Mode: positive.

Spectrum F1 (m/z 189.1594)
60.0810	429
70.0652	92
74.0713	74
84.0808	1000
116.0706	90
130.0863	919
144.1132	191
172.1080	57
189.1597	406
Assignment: Ion formula C9H21N2O2+; adduct and structure open. Confidence 1.00. Observed at 1349 s.
Peak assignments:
60.0810: C3H10N+
70.0652: C4H8N+
84.0808: C5H10N+
116.0706: C5H10NO2+ (C4H11N lost)
130.0863: C6H12NO2+ (C3H9N lost)
189.1597: C9H21N2O2+ precursor

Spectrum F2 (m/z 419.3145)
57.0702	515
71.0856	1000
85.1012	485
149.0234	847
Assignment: Formula only (level 4): ion C26H43O4+; adduct uncertain. Observed at 1355 s.
Peak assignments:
57.0702: C4H9+
71.0856: C5H11+
85.1012: C6H13+
149.0234: C8H5O3+

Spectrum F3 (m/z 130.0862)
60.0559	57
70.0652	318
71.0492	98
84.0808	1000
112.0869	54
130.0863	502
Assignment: Ion formula C6H12NO2+; adduct and structure open. May be an in-source fragment. Confidence 1.00. Observed at 1356 s.
Peak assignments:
70.0652: C4H8N+ (C2H4O2 lost)
71.0492: C4H7O+ (C2H5NO lost)
84.0808: C5H10N+ (CH2O2 lost)
130.0863: C6H12NO2+ precursor

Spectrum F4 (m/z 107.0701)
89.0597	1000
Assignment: Ion formula C4H11O3+; adduct and structure open. Confidence 0.99. Observed at 1356 s.
Possible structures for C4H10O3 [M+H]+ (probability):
Diethylene glycol, OCCOCCO: 11%
1,2,4-Butanetriol, OCCC(O)CO: 8%
3-methoxypropane-1,2-diol, COCC(O)CO: 4%
none of these: 77%
Peak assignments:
89.0597: C4H9O2+ (H2O lost)

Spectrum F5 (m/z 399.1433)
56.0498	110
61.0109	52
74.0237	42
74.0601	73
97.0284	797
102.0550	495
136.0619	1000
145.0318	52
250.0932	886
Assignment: S-adenosyl-L-methionine, C15H22N6O5S, [M+H]+, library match (level 2). SMILES C[S+](CCC(N)C(=O)[O-])CC1OC(n2cnc3c(N)ncnc32)C(O)C1O. Observed at 1356 s.
Peak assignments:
56.0498: C3H6N+
61.0109: C2H5S+
74.0237: C2H4NO2+
74.0601: C3H8NO+
97.0284: C5H5O2+
102.0550: C4H8NO2+
136.0619: C5H6N5+ protonated adenine
145.0318: C6H9O2S+
250.0932: C10H12N5O3+

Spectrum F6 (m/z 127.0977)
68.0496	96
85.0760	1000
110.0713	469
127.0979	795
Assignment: Likely formula C5H10N4 ([M+H]+, ion C5H11N4+). Confidence 0.87. Observed at 1356 s.
Possible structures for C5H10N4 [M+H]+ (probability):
2-(3-cyanopropyl)guanidine, N#CCCCN=C(N)N: 49%
5,6-dihydro-1H-pyridazine-2-carboximidamide, N=C(N)N1C=CCCN1: 4%
none of these: 47%
Peak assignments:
68.0496: C4H6N+ (CH5N3 lost)
85.0760: C4H9N2+ (CH2N2 lost)
110.0713: C5H8N3+ (NH3 lost)
127.0979: C5H11N4+ precursor

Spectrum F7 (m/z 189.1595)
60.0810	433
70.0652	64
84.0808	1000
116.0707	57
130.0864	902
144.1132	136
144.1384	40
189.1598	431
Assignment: Ion formula C9H21N2O2+; adduct and structure open. Confidence 1.00. Observed at 1357 s.
Peak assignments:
60.0810: C3H10N+
70.0652: C4H8N+
84.0808: C5H10N+
116.0707: C5H10NO2+ (C4H11N lost)
130.0864: C6H12NO2+ (C3H9N lost)
144.1384: C8H18NO+ (CH3NO lost)
189.1598: C9H21N2O2+ precursor

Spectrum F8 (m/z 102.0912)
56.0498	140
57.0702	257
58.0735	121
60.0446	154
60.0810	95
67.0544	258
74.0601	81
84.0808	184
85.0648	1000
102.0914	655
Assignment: Ion formula C5H12NO+; adduct and structure open. Confidence 1.00. Observed at 1357 s.
Peak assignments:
56.0498: C3H6N+ (C2H6O lost)
57.0702: C4H9+ (CH3NO lost)
60.0446: C2H6NO+ (C3H6 lost)
60.0810: C3H10N+ (C2H2O lost)
67.0544: C5H7+ (H2O + NH3 lost)
74.0601: C3H8NO+ (C2H4 lost)
84.0808: C5H10N+ (H2O lost)
85.0648: C5H9O+ (NH3 lost)
102.0914: C5H12NO+ precursor

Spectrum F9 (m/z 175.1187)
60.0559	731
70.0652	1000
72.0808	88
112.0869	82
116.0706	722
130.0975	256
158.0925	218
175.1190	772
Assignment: Putatively Arginine (C6H14N4O2, [M+H]+): N=C(N)NCCCC(N)C(=O)O. Observed at 1358 s.
Peak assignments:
70.0652: C4H8N+
72.0808: C4H10N+
112.0869: C5H10N3+ (CH5NO2 lost)
116.0706: C5H10NO2+ (CH5N3 lost)
130.0975: C5H12N3O+ (CH3NO lost)
158.0925: C6H12N3O2+ (NH3 lost)
175.1190: C6H15N4O2+ precursor

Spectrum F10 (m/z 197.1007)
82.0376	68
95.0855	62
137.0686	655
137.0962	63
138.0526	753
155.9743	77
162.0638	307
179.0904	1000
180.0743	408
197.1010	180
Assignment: Putatively Arginine (C6H14N4O2, [M+Na]+): N=C(N)NCCCC(N)C(=O)O. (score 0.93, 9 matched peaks). Observed at 1359 s.
Peak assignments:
137.0686: C5H10N2NaO+ (CH4N2O lost)
138.0526: C5H9NNaO2+ (CH5N3 lost)
179.0904: C6H12N4NaO+ (H2O lost)
180.0743: C6H11N3NaO2+ (NH3 lost)
197.1010: C6H14N4NaO2+ precursor

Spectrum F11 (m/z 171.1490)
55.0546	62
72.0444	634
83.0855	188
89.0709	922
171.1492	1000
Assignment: Likely formula C9H18N2O ([M+H]+, ion C9H19N2O+). Confidence 0.91. Observed at 1359 s.
Possible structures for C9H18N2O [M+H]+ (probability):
3-Cyclohexyl-1,1-dimethylurea, CN(C)C(=O)NC1CCCCC1: 28%
none of these: 72%
Peak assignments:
55.0546: C4H7+
72.0444: C3H6NO+ (C6H13N lost)
83.0855: C6H11+ (C3H8N2O lost)
89.0709: C3H9N2O+ (C6H10 lost)
171.1492: C9H19N2O+ precursor

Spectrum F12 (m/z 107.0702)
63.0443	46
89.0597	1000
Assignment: Ion formula C4H11O3+; adduct and structure open. Likely class: Organooxygen compounds. Confidence 1.00. Observed at 1363 s.
Peak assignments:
63.0443: C2H7O2+ (C2H4O lost)
89.0597: C4H9O2+ (H2O lost)

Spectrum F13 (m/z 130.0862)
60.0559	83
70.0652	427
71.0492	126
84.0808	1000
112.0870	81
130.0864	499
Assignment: Ion formula C6H12NO2+; adduct and structure open. May be an in-source fragment. Confidence 1.00. Observed at 1363 s.
Peak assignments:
70.0652: C4H8N+ (C2H4O2 lost)
71.0492: C4H7O+ (C2H5NO lost)
84.0808: C5H10N+ (CH2O2 lost)
130.0864: C6H12NO2+ precursor

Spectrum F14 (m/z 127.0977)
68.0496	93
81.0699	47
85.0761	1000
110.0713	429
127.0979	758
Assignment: Likely formula C5H10N4 ([M+H]+, ion C5H11N4+). Likely class: Organonitrogen compounds. Confidence 0.87. Observed at 1364 s.
Possible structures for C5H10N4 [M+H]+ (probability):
2-(3-cyanopropyl)guanidine, N#CCCCN=C(N)N: 49%
5,6-dihydro-1H-pyridazine-2-carboximidamide, N=C(N)N1C=CCCN1: 4%
none of these: 47%
Peak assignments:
68.0496: C4H6N+ (CH5N3 lost)
85.0761: C4H9N2+ (CH2N2 lost)
110.0713: C5H8N3+ (NH3 lost)
127.0979: C5H11N4+ precursor

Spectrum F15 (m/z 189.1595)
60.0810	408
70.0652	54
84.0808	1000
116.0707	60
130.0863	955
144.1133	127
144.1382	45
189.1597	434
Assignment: Ion formula C9H21N2O2+; adduct and structure open. Likely class: Carboxylic acids and derivatives. Confidence 1.00. Observed at 1364 s.
Peak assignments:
60.0810: C3H10N+
70.0652: C4H8N+
84.0808: C5H10N+
116.0707: C5H10NO2+ (C4H11N lost)
130.0863: C6H12NO2+ (C3H9N lost)
144.1382: C8H18NO+ (CH3NO lost)
189.1597: C9H21N2O2+ precursor

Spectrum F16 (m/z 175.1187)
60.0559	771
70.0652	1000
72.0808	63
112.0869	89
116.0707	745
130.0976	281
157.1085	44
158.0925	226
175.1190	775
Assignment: Arginine, C6H14N4O2, [M+H]+, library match (level 2). SMILES N=C(N)NCCCC(N)C(=O)O Regioisomers cannot be ruled out by MS2. Observed at 1365 s.
Peak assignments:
70.0652: C4H8N+
72.0808: C4H10N+
112.0869: C5H10N3+ (CH5NO2 lost)
116.0707: C5H10NO2+ (CH5N3 lost)
130.0976: C5H12N3O+ (CH3NO lost)
157.1085: C6H13N4O+ (H2O lost)
158.0925: C6H12N3O2+ (NH3 lost)
175.1190: C6H15N4O2+ precursor

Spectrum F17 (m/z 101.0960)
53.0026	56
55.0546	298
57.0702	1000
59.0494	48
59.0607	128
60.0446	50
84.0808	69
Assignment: Likely formula C6H12O ([M+H]+, ion C6H13O+). Confidence 0.91. Observed at 1366 s.
Possible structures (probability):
n-Butyl vinyl ether, C=COCCCC as [M+H]+: 16%
2-Butoxyethanol, CCCCOCCO as [M+H-H2O]+: 4%
1-ethenoxy-2-methylpropane, C=COCC(C)C as [M+H]+: 4%
3-methylpentanal, CCC(C)CC=O as [M+H]+: 3%
3,3-Dimethylbutyraldehyde, CC(C)(C)CC=O as [M+H]+: 3%
none of these: 70%
Peak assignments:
55.0546: C4H7+ (C2H6O lost)
57.0702: C4H9+ (C2H4O lost)
59.0494: C3H7O+ (C3H6 lost)

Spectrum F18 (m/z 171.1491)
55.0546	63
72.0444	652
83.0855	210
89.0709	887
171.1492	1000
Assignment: Likely formula C9H18N2O ([M+H]+, ion C9H19N2O+). Confidence 0.91. Observed at 1366 s.
Possible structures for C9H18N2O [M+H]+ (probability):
3-Cyclohexyl-1,1-dimethylurea, CN(C)C(=O)NC1CCCCC1: 28%
none of these: 72%
Peak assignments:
55.0546: C4H7+
72.0444: C3H6NO+ (C6H13N lost)
83.0855: C6H11+ (C3H8N2O lost)
89.0709: C3H9N2O+ (C6H10 lost)
171.1492: C9H19N2O+ precursor

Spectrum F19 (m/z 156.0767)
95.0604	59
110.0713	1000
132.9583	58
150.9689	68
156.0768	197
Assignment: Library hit: histidine; C6H9N3O2; [M+H]+; NC(Cc1cnc[nH]1)C(=O)O. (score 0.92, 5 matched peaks). Observed at 1369 s.
Peak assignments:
95.0604: C5H7N2+ (CH3NO2 lost)
110.0713: C5H8N3+ histidine immonium
156.0768: C6H10N3O2+ precursor

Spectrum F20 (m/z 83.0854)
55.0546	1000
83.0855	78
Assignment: Ion formula C6H11+; adduct and structure open. Confidence 0.99. Observed at 1369 s.
Peak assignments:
55.0546: C4H7+ (C2H4 lost)
83.0855: C6H11+ precursor

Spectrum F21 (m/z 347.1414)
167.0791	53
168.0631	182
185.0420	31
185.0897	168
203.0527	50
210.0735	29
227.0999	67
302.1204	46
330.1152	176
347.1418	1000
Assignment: Ion formula C12H24N2NaO8+; adduct and structure open. Confidence 1.00. Observed at 1371 s.
Peak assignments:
167.0791: C6H12N2NaO2+
168.0631: C6H11NNaO3+
185.0420: C6H10NaO5+
185.0897: C6H14N2NaO3+
203.0527: C6H12NaO6+
210.0735: C8H13NNaO4+
227.0999: C8H16N2NaO4+
302.1204: C11H21NNaO7+ (CH3NO lost)
330.1152: C12H21NNaO8+ (NH3 lost)
347.1418: C12H24N2NaO8+ precursor

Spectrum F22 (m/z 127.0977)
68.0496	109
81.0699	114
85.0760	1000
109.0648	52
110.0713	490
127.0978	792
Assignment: Likely formula C5H10N4 ([M+H]+, ion C5H11N4+). Confidence 0.85. Observed at 1371 s.
Possible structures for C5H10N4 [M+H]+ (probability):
2-(3-cyanopropyl)guanidine, N#CCCCN=C(N)N: 49%
5,6-dihydro-1H-pyridazine-2-carboximidamide, N=C(N)N1C=CCCN1: 4%
none of these: 47%
Peak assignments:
68.0496: C4H6N+ (CH5N3 lost)
85.0760: C4H9N2+ (CH2N2 lost)
110.0713: C5H8N3+ (NH3 lost)
127.0978: C5H11N4+ precursor

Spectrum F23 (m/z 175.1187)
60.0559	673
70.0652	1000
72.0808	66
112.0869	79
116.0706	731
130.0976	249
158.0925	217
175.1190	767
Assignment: Arginine, C6H14N4O2, [M+H]+, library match (level 2). SMILES N=C(N)NCCCC(N)C(=O)O. Observed at 1372 s.
Peak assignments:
70.0652: C4H8N+
72.0808: C4H10N+
112.0869: C5H10N3+ (CH5NO2 lost)
116.0706: C5H10NO2+ (CH5N3 lost)
130.0976: C5H12N3O+ (CH3NO lost)
158.0925: C6H12N3O2+ (NH3 lost)
175.1190: C6H15N4O2+ precursor

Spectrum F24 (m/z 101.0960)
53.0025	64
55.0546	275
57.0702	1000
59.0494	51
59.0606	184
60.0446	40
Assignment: Likely formula C6H12O ([M+H]+, ion C6H13O+). Confidence 0.91. Observed at 1373 s.
Possible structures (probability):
n-Butyl vinyl ether, C=COCCCC as [M+H]+: 16%
2-Butoxyethanol, CCCCOCCO as [M+H-H2O]+: 4%
1-ethenoxy-2-methylpropane, C=COCC(C)C as [M+H]+: 4%
3-methylpentanal, CCC(C)CC=O as [M+H]+: 3%
3,3-Dimethylbutyraldehyde, CC(C)(C)CC=O as [M+H]+: 3%
none of these: 70%
Peak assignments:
55.0546: C4H7+ (C2H6O lost)
57.0702: C4H9+ (C2H4O lost)
59.0494: C3H7O+ (C3H6 lost)

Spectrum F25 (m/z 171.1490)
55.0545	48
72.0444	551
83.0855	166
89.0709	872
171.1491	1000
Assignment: Likely formula C9H18N2O ([M+H]+, ion C9H19N2O+). Confidence 0.90. Observed at 1373 s.
Possible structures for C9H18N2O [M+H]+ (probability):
3-Cyclohexyl-1,1-dimethylurea, CN(C)C(=O)NC1CCCCC1: 28%
none of these: 72%
Peak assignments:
55.0545: C4H7+
72.0444: C3H6NO+ (C6H13N lost)
83.0855: C6H11+ (C3H8N2O lost)
89.0709: C3H9N2O+ (C6H10 lost)
171.1491: C9H19N2O+ precursor

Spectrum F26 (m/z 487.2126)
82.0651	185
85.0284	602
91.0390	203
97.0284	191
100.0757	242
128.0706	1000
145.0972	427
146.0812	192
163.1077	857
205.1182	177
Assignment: Level 3: C18H34N2O13 | [M+H]+ | Glucosylgalactosyl hydroxylysine or isomer | NCC(CCC(N)C(=O)O)OC1OC(CO)C(O)C(O)C1OC1OC(CO)C(O)C(O)C1O. Observed at 1375 s.
Peak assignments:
100.0757: C5H10NO+
128.0706: C6H10NO2+
145.0972: C6H13N2O2+
146.0812: C6H12NO3+
163.1077: C6H15N2O3+
205.1182: C8H17N2O4+

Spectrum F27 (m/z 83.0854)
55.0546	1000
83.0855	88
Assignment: Ion formula C6H11+; adduct and structure open. Confidence 0.99. Observed at 1376 s.
Peak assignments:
55.0546: C4H7+ (C2H4 lost)
83.0855: C6H11+ precursor

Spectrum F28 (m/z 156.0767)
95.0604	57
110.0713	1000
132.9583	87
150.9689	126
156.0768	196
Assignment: Level 2: histidine | C6H9N3O2 | [M+H]+ | NC(Cc1cnc[nH]1)C(=O)O. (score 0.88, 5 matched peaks). Observed at 1376 s.
Peak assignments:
95.0604: C5H7N2+ (CH3NO2 lost)
110.0713: C5H8N3+ histidine immonium
156.0768: C6H10N3O2+ precursor

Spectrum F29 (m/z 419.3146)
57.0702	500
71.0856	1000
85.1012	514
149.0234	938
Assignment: Level 4: C26H42O4 | [M+H]+. Observed at 1377 s.
Peak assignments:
57.0702: C4H9+
71.0856: C5H11+
85.1012: C6H13+
149.0234: C8H5O3+

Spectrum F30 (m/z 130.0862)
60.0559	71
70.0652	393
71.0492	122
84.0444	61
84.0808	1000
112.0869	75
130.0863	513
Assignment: Ion formula C6H12NO2+; adduct and structure open. Confidence 1.00. Observed at 1378 s.
Peak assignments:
70.0652: C4H8N+ (C2H4O2 lost)
71.0492: C4H7O+ (C2H5NO lost)
84.0444: C4H6NO+ (C2H6O lost)
84.0808: C5H10N+ (CH2O2 lost)
130.0863: C6H12NO2+ precursor

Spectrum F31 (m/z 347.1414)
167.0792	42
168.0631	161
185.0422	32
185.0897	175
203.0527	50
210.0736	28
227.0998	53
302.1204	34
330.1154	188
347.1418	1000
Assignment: Likely formula C12H24N2O8 ([M+Na]+, ion C12H24N2NaO8+). Confidence 0.99. Observed at 1378 s.
Possible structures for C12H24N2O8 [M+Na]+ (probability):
5-(beta-galactosyloxy)-lysine, NCC(CCC(N)C(=O)O)OC1OC(CO)C(O)C(O)C1O: 21%
NCC(O)CCC(NC1OC(CO)C(O)C(O)C1O)C(=O)O: 3%
none of these: 76%
Peak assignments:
167.0792: C6H12N2NaO2+
168.0631: C6H11NNaO3+
185.0422: C6H10NaO5+
185.0897: C6H14N2NaO3+
203.0527: C6H12NaO6+
210.0736: C8H13NNaO4+
227.0998: C8H16N2NaO4+
302.1204: C11H21NNaO7+ (CH3NO lost)
330.1154: C12H21NNaO8+ (NH3 lost)
347.1418: C12H24N2NaO8+ precursor

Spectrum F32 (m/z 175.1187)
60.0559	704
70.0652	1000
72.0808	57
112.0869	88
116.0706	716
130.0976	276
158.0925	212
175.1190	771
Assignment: Arginine, C6H14N4O2, [M+H]+, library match (level 2). SMILES N=C(N)NCCCC(N)C(=O)O. Observed at 1380 s.
Peak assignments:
70.0652: C4H8N+
72.0808: C4H10N+
112.0869: C5H10N3+ (CH5NO2 lost)
116.0706: C5H10NO2+ (CH5N3 lost)
130.0976: C5H12N3O+ (CH3NO lost)
158.0925: C6H12N3O2+ (NH3 lost)
175.1190: C6H15N4O2+ precursor

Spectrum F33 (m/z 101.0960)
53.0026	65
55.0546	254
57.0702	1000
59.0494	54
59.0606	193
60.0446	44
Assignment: Likely formula C6H12O ([M+H]+, ion C6H13O+). Confidence 0.91. Observed at 1380 s.
Possible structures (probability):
n-Butyl vinyl ether, C=COCCCC as [M+H]+: 16%
2-Butoxyethanol, CCCCOCCO as [M+H-H2O]+: 4%
1-ethenoxy-2-methylpropane, C=COCC(C)C as [M+H]+: 4%
3-methylpentanal, CCC(C)CC=O as [M+H]+: 3%
3,3-Dimethylbutyraldehyde, CC(C)(C)CC=O as [M+H]+: 3%
none of these: 70%
Peak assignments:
55.0546: C4H7+ (C2H6O lost)
57.0702: C4H9+ (C2H4O lost)
59.0494: C3H7O+ (C3H6 lost)

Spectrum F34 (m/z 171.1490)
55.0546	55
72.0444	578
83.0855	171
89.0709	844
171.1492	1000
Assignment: Likely formula C9H18N2O ([M+H]+, ion C9H19N2O+). Confidence 0.90. Observed at 1381 s.
Possible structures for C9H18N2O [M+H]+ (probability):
3-Cyclohexyl-1,1-dimethylurea, CN(C)C(=O)NC1CCCCC1: 28%
none of these: 72%
Peak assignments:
55.0546: C4H7+
72.0444: C3H6NO+ (C6H13N lost)
83.0855: C6H11+ (C3H8N2O lost)
89.0709: C3H9N2O+ (C6H10 lost)
171.1492: C9H19N2O+ precursor

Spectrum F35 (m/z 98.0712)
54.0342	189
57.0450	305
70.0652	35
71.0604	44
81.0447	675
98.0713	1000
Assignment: Ion formula C4H8N3+; adduct and structure open. Confidence 1.00. Observed at 1383 s.
Peak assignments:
54.0342: C3H4N+ (CH4N2 lost)
57.0450: C2H5N2+ (C2H3N lost)
71.0604: C3H7N2+ (HCN lost)
81.0447: C4H5N2+ (NH3 lost)
98.0713: C4H8N3+ precursor

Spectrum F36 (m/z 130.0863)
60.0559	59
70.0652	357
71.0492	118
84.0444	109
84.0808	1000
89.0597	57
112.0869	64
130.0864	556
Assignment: Ion formula C6H12NO2+; adduct and structure open. Confidence 1.00. Observed at 1385 s.
Peak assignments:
70.0652: C4H8N+ (C2H4O2 lost)
71.0492: C4H7O+ (C2H5NO lost)
84.0444: C4H6NO+ (C2H6O lost)
84.0808: C5H10N+ (CH2O2 lost)
89.0597: C4H9O2+ (C2H3N lost)
130.0864: C6H12NO2+ precursor

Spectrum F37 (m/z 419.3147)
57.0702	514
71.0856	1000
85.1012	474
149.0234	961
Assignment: The ion is best explained as C26H43O4+. Observed at 1386 s.
Peak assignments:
57.0702: C4H9+
71.0856: C5H11+
85.1012: C6H13+
149.0234: C8H5O3+

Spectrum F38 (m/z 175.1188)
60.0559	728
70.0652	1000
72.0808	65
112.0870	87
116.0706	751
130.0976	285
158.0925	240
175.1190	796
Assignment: [M+H]+ of Arginine (C6H14N4O2); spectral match. N=C(N)NCCCC(N)C(=O)O. Observed at 1387 s.
Peak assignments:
70.0652: C4H8N+
72.0808: C4H10N+
112.0870: C5H10N3+ (CH5NO2 lost)
116.0706: C5H10NO2+ (CH5N3 lost)
130.0976: C5H12N3O+ (CH3NO lost)
158.0925: C6H12N3O2+ (NH3 lost)
175.1190: C6H15N4O2+ precursor

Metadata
Sample origin: Mus musculus
Mass spectrometer: Thermo Exactive Plus Orbitrap
Time: 9 h
Material: bone marrow-derived macrophages
Genotype: wild type
Treatment: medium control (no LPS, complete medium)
Method: HILIC, positive mode
Run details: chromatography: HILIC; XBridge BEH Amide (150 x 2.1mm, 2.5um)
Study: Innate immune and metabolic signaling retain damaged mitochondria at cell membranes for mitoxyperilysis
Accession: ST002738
